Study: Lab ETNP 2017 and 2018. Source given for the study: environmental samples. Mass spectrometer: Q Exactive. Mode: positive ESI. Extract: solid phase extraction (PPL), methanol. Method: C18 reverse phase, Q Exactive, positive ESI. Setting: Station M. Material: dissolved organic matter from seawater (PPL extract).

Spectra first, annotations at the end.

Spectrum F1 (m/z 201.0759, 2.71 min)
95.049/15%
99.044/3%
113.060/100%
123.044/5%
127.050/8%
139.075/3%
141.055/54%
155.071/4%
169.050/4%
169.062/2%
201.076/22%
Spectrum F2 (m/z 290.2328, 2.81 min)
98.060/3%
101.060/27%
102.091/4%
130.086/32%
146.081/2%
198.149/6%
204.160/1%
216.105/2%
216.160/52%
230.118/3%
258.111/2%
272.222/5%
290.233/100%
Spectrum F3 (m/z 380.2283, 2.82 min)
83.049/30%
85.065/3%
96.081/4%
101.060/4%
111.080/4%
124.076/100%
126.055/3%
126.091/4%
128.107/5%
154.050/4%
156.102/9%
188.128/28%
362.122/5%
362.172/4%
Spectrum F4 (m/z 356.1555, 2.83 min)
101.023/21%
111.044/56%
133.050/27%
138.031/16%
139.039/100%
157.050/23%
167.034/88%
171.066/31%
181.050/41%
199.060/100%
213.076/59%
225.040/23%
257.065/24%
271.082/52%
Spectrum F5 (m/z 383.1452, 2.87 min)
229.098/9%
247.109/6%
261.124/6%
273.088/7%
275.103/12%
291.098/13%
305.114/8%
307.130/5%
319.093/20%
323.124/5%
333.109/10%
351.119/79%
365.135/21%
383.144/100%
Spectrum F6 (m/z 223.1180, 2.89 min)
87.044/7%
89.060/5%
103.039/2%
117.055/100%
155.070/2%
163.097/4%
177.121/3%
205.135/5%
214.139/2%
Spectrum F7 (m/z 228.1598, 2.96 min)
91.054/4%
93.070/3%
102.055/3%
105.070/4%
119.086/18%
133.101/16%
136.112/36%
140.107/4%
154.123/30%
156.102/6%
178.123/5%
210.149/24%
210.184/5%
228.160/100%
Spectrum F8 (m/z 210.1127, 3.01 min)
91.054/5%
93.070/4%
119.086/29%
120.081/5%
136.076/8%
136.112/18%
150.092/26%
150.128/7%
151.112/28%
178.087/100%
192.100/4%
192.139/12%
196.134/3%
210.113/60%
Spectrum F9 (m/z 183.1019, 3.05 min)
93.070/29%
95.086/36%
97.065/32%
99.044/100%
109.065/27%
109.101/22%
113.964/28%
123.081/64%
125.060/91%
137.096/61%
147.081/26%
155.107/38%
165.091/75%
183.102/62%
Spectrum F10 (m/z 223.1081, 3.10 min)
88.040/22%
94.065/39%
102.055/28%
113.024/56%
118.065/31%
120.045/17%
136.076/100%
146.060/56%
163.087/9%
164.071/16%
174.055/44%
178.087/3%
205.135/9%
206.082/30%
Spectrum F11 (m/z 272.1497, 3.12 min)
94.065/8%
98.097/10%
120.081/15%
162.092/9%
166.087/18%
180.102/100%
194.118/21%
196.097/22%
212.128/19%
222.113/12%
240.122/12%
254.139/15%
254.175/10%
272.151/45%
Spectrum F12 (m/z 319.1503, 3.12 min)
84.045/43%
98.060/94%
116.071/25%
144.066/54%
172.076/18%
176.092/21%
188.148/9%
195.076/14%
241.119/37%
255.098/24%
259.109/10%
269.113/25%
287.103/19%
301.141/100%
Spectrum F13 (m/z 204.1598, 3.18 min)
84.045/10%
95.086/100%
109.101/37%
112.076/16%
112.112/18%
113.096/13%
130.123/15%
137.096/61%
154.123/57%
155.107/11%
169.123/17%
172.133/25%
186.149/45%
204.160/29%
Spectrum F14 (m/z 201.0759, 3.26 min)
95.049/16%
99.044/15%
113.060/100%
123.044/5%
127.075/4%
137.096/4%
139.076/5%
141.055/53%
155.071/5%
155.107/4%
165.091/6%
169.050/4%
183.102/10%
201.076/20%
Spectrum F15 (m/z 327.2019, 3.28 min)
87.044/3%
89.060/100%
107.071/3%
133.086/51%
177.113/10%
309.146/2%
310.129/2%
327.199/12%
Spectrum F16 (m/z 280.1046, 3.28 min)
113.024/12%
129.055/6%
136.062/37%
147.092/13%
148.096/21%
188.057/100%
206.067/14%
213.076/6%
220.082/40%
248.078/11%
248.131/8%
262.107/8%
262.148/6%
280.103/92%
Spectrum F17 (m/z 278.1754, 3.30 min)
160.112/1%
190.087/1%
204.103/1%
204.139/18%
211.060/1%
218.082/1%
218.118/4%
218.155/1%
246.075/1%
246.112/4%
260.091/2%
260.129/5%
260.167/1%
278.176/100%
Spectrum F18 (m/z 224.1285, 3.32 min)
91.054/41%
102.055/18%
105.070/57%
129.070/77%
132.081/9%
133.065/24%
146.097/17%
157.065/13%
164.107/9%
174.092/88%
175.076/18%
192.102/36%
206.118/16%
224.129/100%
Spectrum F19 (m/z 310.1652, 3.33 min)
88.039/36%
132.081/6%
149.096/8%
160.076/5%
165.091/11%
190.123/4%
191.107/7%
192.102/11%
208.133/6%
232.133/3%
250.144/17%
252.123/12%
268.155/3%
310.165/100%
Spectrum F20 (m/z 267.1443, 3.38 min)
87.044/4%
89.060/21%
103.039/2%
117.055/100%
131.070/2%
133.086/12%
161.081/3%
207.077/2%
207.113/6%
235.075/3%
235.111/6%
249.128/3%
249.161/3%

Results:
F1 (201.0759): Level 3: related to the [M+H-H2O]+ ion of Vanylglycol, COc1cc(C(O)CO)ccc1O, with +H2O2 (+34.0055 Da). (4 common, 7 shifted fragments) That gives C9H13O5+. Probably two hydroxyls across a double bond; the site is not known. The scaffold is a hypothesis.
Assigned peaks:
  95.049 = C6H7O+
  99.044 = C5H7O2+
  113.060 = C6H9O2+ loss of C3H4O3
  123.044 = C7H7O2+ loss of C2H6O3
  141.055 = C7H9O3+ loss of C2H4O2
  155.071 = C8H11O3+ loss of CH2O2
  169.050 = C8H9O4+ loss of CH4O
  201.076 = precursor
F2 (290.2328): C15H32NO4+; most likely C15H31NO4 as [M+H]+. No structure assigned.
Assigned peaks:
  98.060 = C5H8NO+
  101.060 = C5H9O2+
  102.091 = C5H12NO+
  130.086 = C6H12NO2+
  216.160 = C11H22NO3+ loss of C4H10O
  272.222 = C15H30NO3+ loss of H2O
  290.233 = precursor
F3 (380.2283): Tentative composition C17H34NO8+.
Assigned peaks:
  83.049 = C5H7O+
  96.081 = C6H10N+
  124.076 = C7H10NO+
  128.107 = C7H14NO+
  154.050 = C7H8NO3+
  156.102 = C8H14NO2+
  188.128 = C9H18NO3+
F4 (356.1555): Ion formula C13H26NO10+; adduct and structure open. Another ion of the same compound would help confirm this.
Assigned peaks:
  101.023 = C4H5O3+
  111.044 = C6H7O2+
  133.050 = C5H9O4+
  138.031 = C7H6O3+•
  139.039 = C7H7O3+
  157.050 = C7H9O4+
  167.034 = C8H7O4+
  171.066 = C8H11O4+
  181.050 = C9H9O4+
  213.076 = C10H13O5+
  225.040 = C10H9O6+
  257.065 = C11H13O7+ loss of C2H13NO3
  271.082 = C12H15O7+ loss of CH11NO3
F5 (383.1452): C17H23N2O8+; most likely C17H22N2O8 as [M+H]+. No structure assigned.
Assigned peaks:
  229.098 = C13H13N2O2+
  247.109 = C13H15N2O3+
  261.124 = C14H17N2O3+
  273.088 = C14H13N2O4+
  275.103 = C14H15N2O4+
  291.098 = C14H15N2O5+ loss of C3H8O3
  305.114 = C15H17N2O5+ loss of C2H6O3
  307.130 = C15H19N2O5+ loss of C2H4O3
  319.093 = C15H15N2O6+ loss of C2H8O2
  323.124 = C15H19N2O6+ loss of C2H4O2
  333.109 = C16H17N2O6+ loss of CH6O2
  351.119 = C16H19N2O7+ loss of CH4O
  365.135 = C17H21N2O7+ loss of H2O
  383.144 = precursor
F6 (223.1180): C9H19O6+; most likely C9H18O6 as [M+H]+. No structure assigned. Likely class: Carboxylic acids and derivatives.
Ranked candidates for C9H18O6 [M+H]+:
  methyl 2-[2-[2-(2-hydroxyethoxy)ethoxy]ethoxy]acetate, COC(=O)COCCOCCOCCO: 22%
  2-[2-(2-hydroxyethoxy)ethoxy]ethyl 2-methoxyacetate, COCC(=O)OCCOCCOCCO: 12%
  something else: 66%
Assigned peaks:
  87.044 = C4H7O2+
  89.060 = C4H9O2+
  117.055 = C5H9O3+
F7 (228.1598): C12H22NO3+; most likely C12H21NO3 as [M+H]+. No structure assigned.
Assigned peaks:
  91.054 = C7H7+
  93.070 = C7H9+
  102.055 = C4H8NO2+
  105.070 = C8H9+
  119.086 = C9H11+
  133.101 = C10H13+ loss of C2H9NO3
  136.112 = C9H14N+ loss of C3H8O3
  140.107 = C8H14NO+ loss of C4H8O2
  154.123 = C9H16NO+ loss of C3H6O2
  156.102 = C8H14NO2+ loss of C4H8O
  178.123 = C11H16NO+ loss of CH6O2
  210.149 = C12H20NO2+ loss of H2O
  228.160 = precursor
F8 (210.1127): Ion formula C11H16NO3+; adduct and structure open.
Assigned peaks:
  91.054 = C7H7+
  93.070 = C7H9+
  119.086 = C9H11+ loss of C2H5NO3
  120.081 = C8H10N+ loss of C3H6O3
  136.076 = C8H10NO+ loss of C3H6O2
  136.112 = C9H14N+ loss of C2H2O3
  150.092 = C9H12NO+ loss of C2H4O2
  151.112 = C10H15O+ loss of CHNO2
  178.087 = C10H12NO2+ loss of CH4O
  210.113 = precursor
F9 (183.1019): Ion formula C10H15O3+; adduct and structure open.
Assigned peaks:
  93.070 = C7H9+ loss of C3H6O3
  95.086 = C7H11+ loss of C3H4O3
  97.065 = C6H9O+ loss of C4H6O2
  99.044 = C5H7O2+ loss of C5H8O
  109.065 = C7H9O+ loss of C3H6O2
  109.101 = C8H13+ loss of C2H2O3
  123.081 = C8H11O+ loss of C2H4O2
  125.060 = C7H9O2+ loss of C3H6O
  137.096 = C9H13O+ loss of CH2O2
  147.081 = C10H11O+ loss of 2 H2O
  155.107 = C9H15O2+ loss of CO
  165.091 = C10H13O2+ loss of H2O
  183.102 = precursor
F10 (223.1081): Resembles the [M+H]+ spectrum of Formylkynurenine (NC(CC(=O)c1ccccc1NC=O)C(=O)O, m/z 237.0870); the precursor differs by +H2 -O. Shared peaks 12, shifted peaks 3. Formula C11H14N2O3, [M+H]+. Treat the relationship as a lead only.
Assigned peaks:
  94.065 = C6H8N+
  118.065 = C8H8N+
  120.045 = C7H6NO+
  136.076 = C8H10NO+ loss of C3H5NO2
  146.060 = C9H8NO+ loss of C2H7NO2
  163.087 = C9H11N2O+ loss of C2H4O2
  164.071 = C9H10NO2+ loss of C2H5NO
  174.055 = C10H8NO2+ loss of CH7NO
  178.087 = C10H12NO2+ loss of CH3NO
  206.082 = C11H12NO3+ loss of NH3
F11 (272.1497): Ion formula C13H22NO5+; adduct and structure open.
Assigned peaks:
  94.065 = C6H8N+
  98.097 = C6H12N+
  120.081 = C8H10N+
  162.092 = C10H12NO+
  166.087 = C9H12NO2+
  180.102 = C10H14NO2+ loss of C3H8O3
  194.118 = C11H16NO2+ loss of C2H6O3
  196.097 = C10H14NO3+ loss of C3H8O2
  212.128 = C11H18NO3+ loss of C2H4O2
  222.113 = C12H16NO3+ loss of CH6O2
  240.122 = C12H18NO4+ loss of CH4O
  254.139 = C13H20NO4+ loss of H2O
  272.151 = precursor
F12 (319.1503): C13H23N2O7+; most likely C13H22N2O7 as [M+H]+. No structure assigned. Likely class: Carboxylic acids and derivatives.
Ranked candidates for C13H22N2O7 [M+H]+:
  COC(=O)CCC(N)C(=O)NC(CCC(=O)OC)C(=O)OC: 27%
  COC(=O)CCC(NC(=O)CCC(N)C(=O)OC)C(=O)OC: 6%
  something else: 67%
Assigned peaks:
  84.045 = C4H6NO+
  98.060 = C5H8NO+
  116.071 = C5H10NO2+
  144.066 = C6H10NO3+
  172.076 = C11H10NO+
  176.092 = C7H14NO4+
  241.119 = C11H17N2O4+ loss of C2H6O3
  255.098 = C11H15N2O5+ loss of C2H8O2
  269.113 = C12H17N2O5+ loss of CH6O2
  301.141 = C13H21N2O6+ loss of H2O
F13 (204.1598): Ion formula C10H22NO3+; adduct and structure open.
Assigned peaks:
  95.086 = C7H11+
  109.101 = C8H13+ loss of C2H9NO3
  113.096 = C7H13O+ loss of C3H9NO2
  137.096 = C9H13O+ loss of CH9NO2
  154.123 = C9H16NO+ loss of CH6O2
  155.107 = C9H15O2+ loss of CH7NO
  169.123 = C10H17O2+ loss of H2O + NH3
  172.133 = C9H18NO2+ loss of CH4O
  186.149 = C10H20NO2+ loss of H2O
  204.160 = precursor
F14 (201.0759): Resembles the [M+H-H2O]+ spectrum of Vanylglycol (COc1cc(C(O)CO)ccc1O, m/z 167.0703); the precursor differs by +H2O2. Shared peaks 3, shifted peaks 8. Ion formula C9H13O5+. The formula is firmer than the structure.
Assigned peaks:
  95.049 = C6H7O+
  99.044 = C5H7O2+
  113.060 = C6H9O2+ loss of C3H4O3
  123.044 = C7H7O2+ loss of C2H6O3
  141.055 = C7H9O3+ loss of C2H4O2
  155.071 = C8H11O3+ loss of CH2O2
  169.050 = C8H9O4+ loss of CH4O
  201.076 = precursor
F15 (327.2019): Ion formula C14H31O8+; adduct and structure open. Likely class: Organooxygen compounds.
Assigned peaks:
  89.060 = C4H9O2+
  133.086 = C6H13O3+
  177.113 = C8H17O4+
  327.199 = precursor
F16 (280.1046): C11H14N5O4+; most likely C11H13N5O4 as [M+H]+. No structure assigned. Likely class: Carboxylic acids and derivatives.
Ranked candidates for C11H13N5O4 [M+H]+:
  COC(=O)CC(Nc1ncnc2nc[nH]c12)C(=O)OC (in silico): 17%
  something else: 83%
Assigned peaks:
  113.024 = C5H5O3+
  129.055 = C6H9O3+
  136.062 = C5H6N5+
  147.092 = C9H11N2+
  188.057 = C8H6N5O+ loss of C3H8O3
  206.067 = C8H8N5O2+ loss of C3H6O2
  220.082 = C9H10N5O2+ loss of C2H4O2
  248.078 = C10H10N5O3+ loss of CH4O
  280.103 = precursor
F17 (278.1754): Ion formula C16H24NO3+; adduct and structure open.
Assigned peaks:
  160.112 = C11H14N+
  190.087 = C11H12NO2+ loss of C5H12O
  204.103 = C12H14NO2+ loss of C4H10O
  204.139 = C13H18NO+ loss of C3H6O2
  218.118 = C13H16NO2+ loss of C3H8O
  218.155 = C14H20NO+ loss of C2H4O2
  278.176 = precursor
F18 (224.1285): Ion formula C12H18NO3+; adduct and structure open.
Assigned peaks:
  91.054 = C7H7+
  102.055 = C4H8NO2+
  105.070 = C8H9+
  129.070 = C10H9+ loss of C2H9NO3
  132.081 = C9H10N+ loss of C3H8O3
  133.065 = C9H9O+ loss of C3H9NO2
  146.097 = C10H12N+ loss of C2H6O3
  157.065 = C11H9O+ loss of CH9NO2
  164.107 = C10H14NO+ loss of C2H4O2
  174.092 = C11H12NO+ loss of CH6O2
  175.076 = C11H11O2+ loss of CH7NO
  192.102 = C11H14NO2+ loss of CH4O
  206.118 = C12H16NO2+ loss of H2O
  224.129 = precursor
F19 (310.1652): Ion formula C16H24NO5+; adduct and structure open.
Assigned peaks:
  88.039 = C3H6NO2+
  132.081 = C9H10N+
  149.096 = C10H13O+
  160.076 = C10H10NO+
  165.091 = C10H13O2+
  190.123 = C12H16NO+
  191.107 = C12H15O2+
  192.102 = C11H14NO2+
  208.133 = C12H18NO2+
  232.133 = C14H18NO2+ loss of C2H6O3
  250.144 = C14H20NO3+ loss of C2H4O2
  252.123 = C13H18NO4+ loss of C3H6O
  268.155 = C14H22NO4+ loss of C2H2O
  310.165 = precursor
F20 (267.1443): C11H23O7+; most likely C11H22O7 as [M+H]+. No structure assigned. Likely class: Carboxylic acids and derivatives.
Ranked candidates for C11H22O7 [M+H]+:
  COC(=O)COCCOCCOCCOCCO: 37%
  something else: 63%
Assigned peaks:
  89.060 = C4H9O2+
  117.055 = C5H9O3+
  133.086 = C6H13O3+
